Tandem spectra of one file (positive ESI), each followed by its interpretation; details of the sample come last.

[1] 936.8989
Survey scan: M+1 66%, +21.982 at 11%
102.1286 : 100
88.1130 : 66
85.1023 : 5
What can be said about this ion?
Ion formula C59H118NO6+; adduct and structure open. Class: Glycerolipids. Confidence 0.99. tR 17.5 min. CE 25.
Peak assignments: 85.1023 C6H13+

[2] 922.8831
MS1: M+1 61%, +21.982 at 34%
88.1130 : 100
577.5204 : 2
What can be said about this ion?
Ion formula C58H116NO6+; adduct and structure open. Class: Glycerolipids. Confidence 0.99. tR 17.5 min. CE 25.

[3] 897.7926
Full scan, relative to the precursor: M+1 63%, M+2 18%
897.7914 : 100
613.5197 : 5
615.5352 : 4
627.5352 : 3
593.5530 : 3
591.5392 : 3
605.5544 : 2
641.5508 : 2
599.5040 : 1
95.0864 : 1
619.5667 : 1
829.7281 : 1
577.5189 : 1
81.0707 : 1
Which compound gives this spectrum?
C56H106NaO6+; most likely C56H106O6 as [M+Na]+. No structure assigned. Class: Glycerolipids. Confidence 0.91. tR 17.5 min. CE 25.
Peak assignments: 81.0707 C6H9+; 95.0864 C7H11+; 599.5040 C37H68NaO4+; 613.5197 C38H70NaO4+; 615.5352 C38H72NaO4+; 619.5667 C38H76NaO4+; 627.5352 C39H72NaO4+; 641.5508 C40H74NaO4+; 897.7914 C56H106NaO6+ precursor

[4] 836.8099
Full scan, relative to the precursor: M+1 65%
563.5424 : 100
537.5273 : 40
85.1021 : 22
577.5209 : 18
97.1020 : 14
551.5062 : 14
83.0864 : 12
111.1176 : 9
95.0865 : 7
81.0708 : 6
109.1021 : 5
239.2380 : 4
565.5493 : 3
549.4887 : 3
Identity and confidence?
C53H106NO5+; most likely C53H102O5 as [M+NH4]+. No structure assigned. Class: Glycerolipids. Confidence 0.99. tR 17.5 min. CE 25.
Peak assignments: 81.0708 C6H9+; 83.0864 C6H11+; 85.1021 C6H13+; 95.0865 C7H11+; 97.1020 C7H13+; 109.1021 C8H13+; 111.1176 C8H15+; 537.5273 C35H69O3+; 551.5062 C35H67O4+; 563.5424 C37H71O3+

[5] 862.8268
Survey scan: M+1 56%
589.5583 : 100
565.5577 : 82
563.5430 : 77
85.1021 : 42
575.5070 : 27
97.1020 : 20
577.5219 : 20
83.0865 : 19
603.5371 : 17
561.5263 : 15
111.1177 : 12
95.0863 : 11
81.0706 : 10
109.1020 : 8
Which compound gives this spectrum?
Best ion formula, uncertain: C55H108NO5+. tR 17.5 min. CE 25.
Peak assignments: 81.0706 C6H9+; 83.0865 C6H11+; 85.1021 C6H13+; 95.0863 C7H11+; 97.1020 C7H13+; 109.1020 C8H13+; 111.1177 C8H15+; 563.5430 C37H71O3+; 577.5219 C37H69O4+; 589.5583 C39H73O3+

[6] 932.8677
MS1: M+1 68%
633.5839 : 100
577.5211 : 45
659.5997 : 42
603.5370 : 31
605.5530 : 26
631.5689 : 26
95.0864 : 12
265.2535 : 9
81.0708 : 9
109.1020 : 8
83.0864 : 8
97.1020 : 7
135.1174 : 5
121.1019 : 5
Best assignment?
Lipid: TG 56:2 (C59H110O6, [M+NH4]+). Only the total of carbons and double bonds is known. tR 17.5 min. CE 25.
Peak assignments: 81.0708 C6H9+; 83.0864 C6H11+; 95.0864 C7H11+; 97.1020 C7H13+; 109.1020 C8H13+; 121.1019 C9H13+; 135.1174 C10H15+; 631.5689 C41H75O4+

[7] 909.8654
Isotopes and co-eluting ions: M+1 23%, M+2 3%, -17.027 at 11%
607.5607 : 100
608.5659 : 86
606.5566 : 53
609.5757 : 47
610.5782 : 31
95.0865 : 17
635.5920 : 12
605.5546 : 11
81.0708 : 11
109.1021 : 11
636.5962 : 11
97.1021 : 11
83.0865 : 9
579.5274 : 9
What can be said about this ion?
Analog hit: TG 52:0 | [M+NH4]+ | delta +29.0265 | +CH3N. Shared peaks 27, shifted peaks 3. That gives C56H109NO6 ([M+NH4]+). The formula is firmer than the structure. tR 17.6 min. CE 25.
Peak assignments: 95.0865 C7H11+; 97.1021 C7H13+; 109.1021 C8H13+; 608.5659 C38H74NO4+

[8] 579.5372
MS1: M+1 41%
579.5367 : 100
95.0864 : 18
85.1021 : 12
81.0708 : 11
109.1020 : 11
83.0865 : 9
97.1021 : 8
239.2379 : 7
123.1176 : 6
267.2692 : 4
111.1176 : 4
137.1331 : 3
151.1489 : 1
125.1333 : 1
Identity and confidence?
Ion formula C37H71O4+; adduct and structure open. Class: Glycerolipids. Confidence 0.99. tR 17.6 min. CE 25.
Peak assignments: 81.0708 C6H9+; 83.0865 C6H11+; 85.1021 C6H13+; 95.0864 C7H11+; 97.1021 C7H13+; 109.1020 C8H13+; 111.1176 C8H15+; 123.1176 C9H15+; 125.1333 C9H17+; 137.1331 C10H17+; 151.1489 C11H19+; 579.5367 C37H71O4+ precursor

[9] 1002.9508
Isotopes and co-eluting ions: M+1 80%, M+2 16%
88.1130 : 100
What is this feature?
Unassigned. tR 17.6 min. CE 25.

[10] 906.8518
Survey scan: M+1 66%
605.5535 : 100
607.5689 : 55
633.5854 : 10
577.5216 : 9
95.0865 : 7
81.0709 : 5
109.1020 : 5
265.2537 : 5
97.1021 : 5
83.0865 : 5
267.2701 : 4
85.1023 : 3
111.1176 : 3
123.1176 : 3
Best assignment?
Lipid: TG 54:1 (C57H108O6, [M+NH4]+). Only the total of carbons and double bonds is known. tR 17.6 min. CE 25.
Peak assignments: 81.0709 C6H9+; 83.0865 C6H11+; 95.0865 C7H11+; 97.1021 C7H13+; 109.1020 C8H13+; 605.5535 C39H73O4+; 607.5689 C39H75O4+; 633.5854 C41H77O4+

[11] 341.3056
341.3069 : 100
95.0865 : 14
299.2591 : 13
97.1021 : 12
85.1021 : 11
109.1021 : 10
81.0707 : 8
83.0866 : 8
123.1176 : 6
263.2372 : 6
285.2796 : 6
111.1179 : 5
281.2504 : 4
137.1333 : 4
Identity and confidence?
Ion formula C21H41O3+; adduct and structure open. Possibly formed in the source. Confidence 0.99. tR 17.6 min. CE 25.
Peak assignments: 81.0707 C6H9+; 83.0866 C6H11+; 85.1021 C6H13+; 95.0865 C7H11+; 97.1021 C7H13+; 109.1021 C8H13+; 111.1179 C8H15+; 123.1176 C9H15+; 137.1333 C10H17+; 281.2504 C18H33O2+ (C3H8O lost); 341.3069 C21H41O3+ precursor

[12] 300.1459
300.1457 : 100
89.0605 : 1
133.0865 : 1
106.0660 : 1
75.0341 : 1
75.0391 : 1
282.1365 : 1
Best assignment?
Formula C14H21NO6 ([M+H]+), rings plus double bonds: 5. No structure assigned. tR 17.6 min. CE 25.
Peak assignments: 89.0605 C4H9O2+; 106.0660 C7H8N+ (C7H14O6 lost); 133.0865 C6H13O3+ (C8H9NO3 lost); 282.1365 C14H20NO5+ (H2O lost); 300.1457 C14H22NO6+ precursor

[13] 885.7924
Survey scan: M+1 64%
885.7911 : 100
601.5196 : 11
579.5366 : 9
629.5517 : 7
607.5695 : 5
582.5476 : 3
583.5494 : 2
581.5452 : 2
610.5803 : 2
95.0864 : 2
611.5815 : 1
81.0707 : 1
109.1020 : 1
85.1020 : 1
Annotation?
Best ion formula, uncertain: C55H106NaO6+. tR 17.6 min. CE 25.
Peak assignments: 81.0707 C6H9+; 85.1020 C6H13+; 95.0864 C7H11+; 109.1020 C8H13+; 579.5366 C35H72NaO4+; 583.5494 C38H72NaO2+; 601.5196 C37H70NaO4+; 629.5517 C39H74NaO4+; 885.7911 C55H106NaO6+ precursor

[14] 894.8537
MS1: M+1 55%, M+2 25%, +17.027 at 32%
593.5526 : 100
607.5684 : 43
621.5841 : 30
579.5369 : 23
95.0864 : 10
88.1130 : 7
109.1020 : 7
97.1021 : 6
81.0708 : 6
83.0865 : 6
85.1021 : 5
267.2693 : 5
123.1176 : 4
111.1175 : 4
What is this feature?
[M+NH4]+ of TG 53:0, C56H108O6 (rule-based lipid annotation). tR 17.6 min. CE 25.
Peak assignments: 81.0708 C6H9+; 83.0865 C6H11+; 85.1021 C6H13+; 88.1130 C5H14N+; 95.0864 C7H11+; 97.1021 C7H13+; 109.1020 C8H13+; 123.1176 C9H15+

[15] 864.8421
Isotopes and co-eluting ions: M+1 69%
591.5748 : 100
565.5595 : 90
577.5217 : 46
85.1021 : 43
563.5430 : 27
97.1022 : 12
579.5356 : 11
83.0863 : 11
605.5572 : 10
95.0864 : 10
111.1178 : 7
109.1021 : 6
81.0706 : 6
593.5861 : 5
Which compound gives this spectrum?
C55H110NO5+; most likely C55H106O5 as [M+NH4]+. No structure assigned. Class: Glycerolipids. Confidence 0.99. tR 17.7 min. CE 25.
Peak assignments: 81.0706 C6H9+; 83.0863 C6H11+; 85.1021 C6H13+; 95.0864 C7H11+; 97.1022 C7H13+; 109.1021 C8H13+; 111.1178 C8H15+; 563.5430 C37H71O3+; 565.5595 C37H73O3+; 591.5748 C39H75O3+

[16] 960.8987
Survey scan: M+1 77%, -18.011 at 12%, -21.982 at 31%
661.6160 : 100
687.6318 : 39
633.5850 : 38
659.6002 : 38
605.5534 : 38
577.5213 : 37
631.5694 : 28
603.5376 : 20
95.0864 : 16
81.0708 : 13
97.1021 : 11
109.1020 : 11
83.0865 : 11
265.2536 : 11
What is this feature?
Lipid: TG 58:2 (C61H114O6, [M+NH4]+). tR 17.7 min. CE 25.
Peak assignments: 81.0708 C6H9+; 83.0865 C6H11+; 95.0864 C7H11+; 97.1021 C7H13+; 109.1020 C8H13+; 603.5376 C39H71O4+; 605.5534 C39H73O4+; 631.5694 C41H75O4+; 633.5850 C41H77O4+; 661.6160 C43H81O4+; 687.6318 C45H83O4+

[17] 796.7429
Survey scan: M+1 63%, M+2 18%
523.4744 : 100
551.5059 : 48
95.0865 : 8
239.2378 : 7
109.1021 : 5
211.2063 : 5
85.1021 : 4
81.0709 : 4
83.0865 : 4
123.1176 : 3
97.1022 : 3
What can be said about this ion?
triacylglycerol; TG 46:0; C49H94O6; [M+NH4]+. tR 17.7 min. CE 25.
Peak assignments: 81.0709 C6H9+; 85.1021 C6H13+; 95.0865 C7H11+; 109.1021 C8H13+

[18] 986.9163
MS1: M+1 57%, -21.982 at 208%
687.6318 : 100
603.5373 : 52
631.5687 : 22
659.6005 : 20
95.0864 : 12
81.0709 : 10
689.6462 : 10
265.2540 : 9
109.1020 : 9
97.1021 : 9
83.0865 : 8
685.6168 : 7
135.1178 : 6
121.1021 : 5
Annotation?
C63H120NO6+; most likely C63H116O6 as [M+NH4]+. No structure assigned. Class: Glycerolipids. Confidence 0.92. tR 17.8 min. CE 25.
Peak assignments: 81.0709 C6H9+; 83.0865 C6H11+; 95.0864 C7H11+; 97.1021 C7H13+; 109.1020 C8H13+; 121.1021 C9H13+; 135.1178 C10H15+; 265.2540 C18H33O+; 659.6005 C43H79O4+; 685.6168 C45H81O4+; 687.6318 C45H83O4+

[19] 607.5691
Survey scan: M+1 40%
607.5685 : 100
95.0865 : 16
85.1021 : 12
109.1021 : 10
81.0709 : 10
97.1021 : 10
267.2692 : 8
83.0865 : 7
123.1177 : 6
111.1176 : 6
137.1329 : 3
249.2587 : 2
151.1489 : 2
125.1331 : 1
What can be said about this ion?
Ion formula C39H75O4+; adduct and structure open. Class: Glycerolipids. Confidence 1.00. tR 17.8 min. CE 25.
Peak assignments: 81.0709 C6H9+; 83.0865 C6H11+; 85.1021 C6H13+; 95.0865 C7H11+; 97.1021 C7H13+; 109.1021 C8H13+; 111.1176 C8H15+; 123.1177 C9H15+; 125.1331 C9H17+; 137.1329 C10H17+; 151.1489 C11H19+; 607.5685 C39H75O4+ precursor

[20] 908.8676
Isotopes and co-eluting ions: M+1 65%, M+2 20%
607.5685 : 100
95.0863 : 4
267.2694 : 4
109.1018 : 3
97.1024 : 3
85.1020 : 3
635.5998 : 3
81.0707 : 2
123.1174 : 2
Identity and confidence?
Lipid: TG 54:0 (C57H110O6, [M+NH4]+). Only the total of carbons and double bonds is known. tR 17.8 min. CE 25.
Peak assignments: 95.0863 C7H11+

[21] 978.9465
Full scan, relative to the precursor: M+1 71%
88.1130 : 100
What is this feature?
Ion formula C62H124NO6+; adduct and structure open. Class: Glycerolipids. Confidence 0.96. tR 17.8 min. CE 25.

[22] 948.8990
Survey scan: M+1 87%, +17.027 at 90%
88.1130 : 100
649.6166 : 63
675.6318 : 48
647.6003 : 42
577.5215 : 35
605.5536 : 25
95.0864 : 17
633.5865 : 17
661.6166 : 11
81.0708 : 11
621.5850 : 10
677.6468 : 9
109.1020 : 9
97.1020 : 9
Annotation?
Ion formula C60H118NO6+; adduct and structure open. Class: Glycerolipids. Confidence 0.99. tR 17.9 min. CE 25.
Peak assignments: 81.0708 C6H9+; 95.0864 C7H11+; 97.1020 C7H13+; 109.1020 C8H13+; 605.5536 C39H73O4+; 621.5850 C40H77O4+; 633.5865 C41H77O4+; 647.6003 C42H79O4+; 649.6166 C42H81O4+; 661.6166 C43H81O4+; 675.6318 C44H83O4+

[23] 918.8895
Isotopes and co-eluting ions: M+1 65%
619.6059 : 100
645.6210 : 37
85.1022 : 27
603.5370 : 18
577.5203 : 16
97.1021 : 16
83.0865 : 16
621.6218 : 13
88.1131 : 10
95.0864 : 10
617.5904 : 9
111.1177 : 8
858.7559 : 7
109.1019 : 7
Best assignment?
Ion formula C59H116NO5+; adduct and structure open. Class: Glycerolipids. Confidence 0.94. tR 17.9 min. CE 25.
Peak assignments: 83.0865 C6H11+; 85.1022 C6H13+; 95.0864 C7H11+; 97.1021 C7H13+; 109.1019 C8H13+; 111.1177 C8H15+; 617.5904 C41H77O3+; 619.6059 C41H79O3+; 621.6218 C41H81O3+; 645.6210 C43H81O3+

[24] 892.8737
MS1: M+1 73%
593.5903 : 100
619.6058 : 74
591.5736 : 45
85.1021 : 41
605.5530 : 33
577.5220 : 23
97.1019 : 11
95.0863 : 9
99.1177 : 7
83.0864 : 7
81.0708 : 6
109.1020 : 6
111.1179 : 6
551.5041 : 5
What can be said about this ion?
Best ion formula, uncertain: C57H114NO5+. tR 17.9 min. CE 25.
Peak assignments: 81.0708 C6H9+; 83.0864 C6H11+; 85.1021 C6H13+; 95.0863 C7H11+; 97.1019 C7H13+; 99.1177 C7H15+; 109.1020 C8H13+; 111.1179 C8H15+; 593.5903 C39H77O3+; 619.6058 C41H79O3+

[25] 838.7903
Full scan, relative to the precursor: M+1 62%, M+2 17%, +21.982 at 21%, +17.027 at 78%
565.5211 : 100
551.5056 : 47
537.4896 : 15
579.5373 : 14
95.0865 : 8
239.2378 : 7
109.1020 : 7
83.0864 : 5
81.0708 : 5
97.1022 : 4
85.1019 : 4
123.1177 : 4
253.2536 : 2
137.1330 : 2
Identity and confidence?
triacylglycerol; TG 49:0; C52H100O6; [M+NH4]+. Only the total of carbons and double bonds is known. tR 17.9 min. CE 25.
Peak assignments: 81.0708 C6H9+; 83.0864 C6H11+; 85.1019 C6H13+; 95.0865 C7H11+; 97.1022 C7H13+; 109.1020 C8H13+

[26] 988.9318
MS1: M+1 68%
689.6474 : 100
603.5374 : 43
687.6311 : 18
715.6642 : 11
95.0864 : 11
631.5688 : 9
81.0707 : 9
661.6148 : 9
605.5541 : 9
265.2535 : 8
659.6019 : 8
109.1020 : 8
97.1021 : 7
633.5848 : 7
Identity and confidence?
Lipid: TG 60:2 (C63H118O6, [M+NH4]+). Sum composition; the individual chains are not resolved. tR 18.0 min. CE 25.
Peak assignments: 81.0707 C6H9+; 95.0864 C7H11+; 97.1021 C7H13+; 109.1020 C8H13+; 605.5541 C39H73O4+; 633.5848 C41H77O4+; 659.6019 C43H79O4+; 689.6474 C45H85O4+; 715.6642 C47H87O4+

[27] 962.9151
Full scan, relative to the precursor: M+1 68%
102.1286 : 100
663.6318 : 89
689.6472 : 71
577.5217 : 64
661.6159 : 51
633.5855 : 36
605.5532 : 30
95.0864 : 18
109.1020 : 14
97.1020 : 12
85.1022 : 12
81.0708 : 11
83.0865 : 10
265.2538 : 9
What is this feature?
Ion formula C61H120NO6+; adduct and structure open. Class: Glycerolipids. Confidence 0.99. tR 18.0 min. CE 25.
Peak assignments: 81.0708 C6H9+; 83.0865 C6H11+; 85.1022 C6H13+; 95.0864 C7H11+; 97.1020 C7H13+; 109.1020 C8H13+; 577.5217 C37H69O4+; 605.5532 C39H73O4+; 633.5855 C41H77O4+; 663.6318 C43H83O4+

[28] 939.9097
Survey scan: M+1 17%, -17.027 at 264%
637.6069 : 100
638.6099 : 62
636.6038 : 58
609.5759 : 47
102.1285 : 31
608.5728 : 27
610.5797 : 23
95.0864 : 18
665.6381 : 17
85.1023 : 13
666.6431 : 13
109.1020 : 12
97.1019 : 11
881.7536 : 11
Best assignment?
Ion formula C58H119N2O6+; adduct and structure open. This ion alone may not settle the call. Confidence 0.97. tR 18.0 min. CE 25.
Peak assignments: 85.1023 C6H13+; 95.0864 C7H11+; 97.1019 C7H13+; 102.1285 C6H16N+; 109.1020 C8H13+; 666.6431 C42H84NO4+

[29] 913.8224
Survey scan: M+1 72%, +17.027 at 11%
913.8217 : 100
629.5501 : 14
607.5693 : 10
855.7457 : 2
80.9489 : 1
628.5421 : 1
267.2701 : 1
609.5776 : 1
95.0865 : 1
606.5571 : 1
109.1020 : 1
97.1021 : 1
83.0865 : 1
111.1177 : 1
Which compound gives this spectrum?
No annotation. tR 18.0 min. CE 25.

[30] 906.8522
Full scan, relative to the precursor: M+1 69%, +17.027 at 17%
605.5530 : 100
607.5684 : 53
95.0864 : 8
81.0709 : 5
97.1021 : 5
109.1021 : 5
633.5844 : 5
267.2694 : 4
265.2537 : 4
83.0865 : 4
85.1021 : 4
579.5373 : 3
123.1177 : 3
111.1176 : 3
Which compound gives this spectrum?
[M+NH4]+ of TG 54:1, C57H108O6 (rule-based lipid annotation). Only the total of carbons and double bonds is known. tR 18.1 min. CE 25.
Peak assignments: 81.0709 C6H9+; 83.0865 C6H11+; 95.0864 C7H11+; 97.1021 C7H13+; 109.1021 C8H13+

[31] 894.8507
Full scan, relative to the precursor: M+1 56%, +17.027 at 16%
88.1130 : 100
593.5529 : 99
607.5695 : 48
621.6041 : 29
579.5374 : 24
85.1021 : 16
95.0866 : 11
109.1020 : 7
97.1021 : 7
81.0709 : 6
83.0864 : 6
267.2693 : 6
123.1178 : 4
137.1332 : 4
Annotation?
Ion formula C56H112NO6+; adduct and structure open. Class: Glycerolipids. Confidence 0.99. tR 18.1 min. CE 25.
Peak assignments: 81.0709 C6H9+; 83.0864 C6H11+; 85.1021 C6H13+; 95.0866 C7H11+; 97.1021 C7H13+; 109.1020 C8H13+; 123.1178 C9H15+; 137.1332 C10H17+; 579.5374 C37H71O4+; 607.5695 C39H75O4+

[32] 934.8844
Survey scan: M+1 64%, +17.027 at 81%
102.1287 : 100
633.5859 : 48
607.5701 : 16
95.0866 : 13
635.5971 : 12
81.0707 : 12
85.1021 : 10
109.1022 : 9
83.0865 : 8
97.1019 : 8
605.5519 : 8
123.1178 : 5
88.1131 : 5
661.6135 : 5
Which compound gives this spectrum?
Ion formula C59H116NO6+; adduct and structure open. Confidence 0.98. tR 18.1 min. CE 25.
Peak assignments: 81.0707 C6H9+; 83.0865 C6H11+; 85.1021 C6H13+; 95.0866 C7H11+; 97.1019 C7H13+; 109.1022 C8H13+; 123.1178 C9H15+; 607.5701 C39H75O4+; 633.5859 C41H77O4+

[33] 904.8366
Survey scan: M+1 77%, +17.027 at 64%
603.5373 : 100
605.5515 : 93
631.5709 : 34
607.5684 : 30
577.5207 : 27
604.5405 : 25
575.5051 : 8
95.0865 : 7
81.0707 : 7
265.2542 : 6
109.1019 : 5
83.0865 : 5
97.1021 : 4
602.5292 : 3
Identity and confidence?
Level 3: TG 54:2 | C57H106O6 | [M+NH4]+. Sum composition; the individual chains are not resolved. tR 18.1 min. CE 25.
Peak assignments: 81.0707 C6H9+; 83.0865 C6H11+; 95.0865 C7H11+; 97.1021 C7H13+; 109.1019 C8H13+; 265.2542 C18H33O+; 631.5709 C41H75O4+

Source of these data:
Source: Mus musculus
Acquired on: Thermo Q Exactive Plus Orbitrap
Genotype: wild type
Treatment: high-fat diet
Material: liver
Time: 16 weeks
Method: positive mode, reversed phase C18
Run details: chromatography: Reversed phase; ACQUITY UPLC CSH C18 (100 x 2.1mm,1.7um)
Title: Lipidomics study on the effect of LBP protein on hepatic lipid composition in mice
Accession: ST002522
